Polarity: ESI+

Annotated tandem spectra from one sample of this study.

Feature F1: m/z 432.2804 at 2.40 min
[432.281, 0.255] C18H42NO10+ precursor, [416.260, 0.198], [415.255, 1.000] C18H39O10+ (loss of NH3), [371.231, 0.044], [303.086, 0.093], [239.142, 0.041], [221.137, 0.079], [177.108, 0.098], [133.086, 0.370] C6H13O3+, [89.058, 0.223]
Annotation?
The ion is C18H42NO10+. This ion alone may not settle the call.

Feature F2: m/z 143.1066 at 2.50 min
[143.106, 0.378] C8H15O2+ precursor, [125.096, 1.000] C8H13O+ (loss of H2O), [107.085, 0.253] C8H11+ (loss of 2 H2O), [101.063, 0.108], [97.100, 0.976], [96.089, 0.069], [84.962, 0.058], [84.090, 0.084], [83.086, 0.438] C6H11+ (loss of C2H4O2), [81.070, 0.140] C6H9+ (loss of C2H6O2)
Which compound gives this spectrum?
The ion is C8H15O2+. This ion alone may not settle the call.

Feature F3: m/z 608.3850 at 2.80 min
[608.385, 1.000] C26H58NO14+ precursor, [592.356, 0.177] C25H54NO14+ (loss of CH4), [591.358, 0.673] C26H55O14+ (loss of NH3), [367.209, 0.158], [367.173, 0.181], [309.171, 0.148] C20H23NO2+•, [267.155, 0.480], [177.116, 0.124], [133.086, 0.264] C6H13O3+, [89.059, 0.429] C4H9O2+
Annotation?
The ion is C26H58NO14+. Class: Organooxygen compounds.

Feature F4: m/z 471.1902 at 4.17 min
[471.190, 1.000] C21H24FN8O4+ precursor, [469.182, 0.077], [468.233, 0.073], [455.234, 0.066], [319.101, 0.138], [301.092, 0.144] C14H13N4O4+, [263.078, 0.225], [245.065, 0.179] C9H7N7O2+•, [227.056, 0.103], [175.098, 0.068]
Which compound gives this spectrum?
Formula only (level 4): ion C21H24FN8O4+; adduct uncertain.

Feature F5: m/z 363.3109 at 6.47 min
[363.311, 1.000] C20H43O5+ precursor, [257.250, 0.123], [195.122, 0.894] C8H19O5+, [177.113, 0.210], [151.096, 0.147] C6H15O4+, [133.086, 0.575], [107.071, 0.105] C4H11O3+, [99.116, 0.112] C7H15+, [89.059, 0.915], [85.101, 0.206] C6H13+
Annotation?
The ion is C20H43O5+. Class: Organooxygen compounds.

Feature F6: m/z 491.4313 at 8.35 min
[491.430, 1.000] C28H59O6+ precursor, [341.343, 0.202], [240.153, 0.109], [239.148, 0.553] C10H23O6+, [177.112, 0.252], [151.096, 0.121] C6H15O4+, [133.086, 0.882], [127.148, 0.123] C9H19+, [89.060, 0.674], [85.101, 0.129] C6H13+
Identity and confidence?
Ion C28H59O6+, likely [M+H]+ of C28H58O6; structure open. Class: Organooxygen compounds.
Ranked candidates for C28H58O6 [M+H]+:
2-[2-[2-[2-(2-octadecoxyethoxy)ethoxy]ethoxy]ethoxy]ethanol, CCCCCCCCCCCCCCCCCCOCCOCCOCCOCCOCCO, p=46%
not listed, p=54%
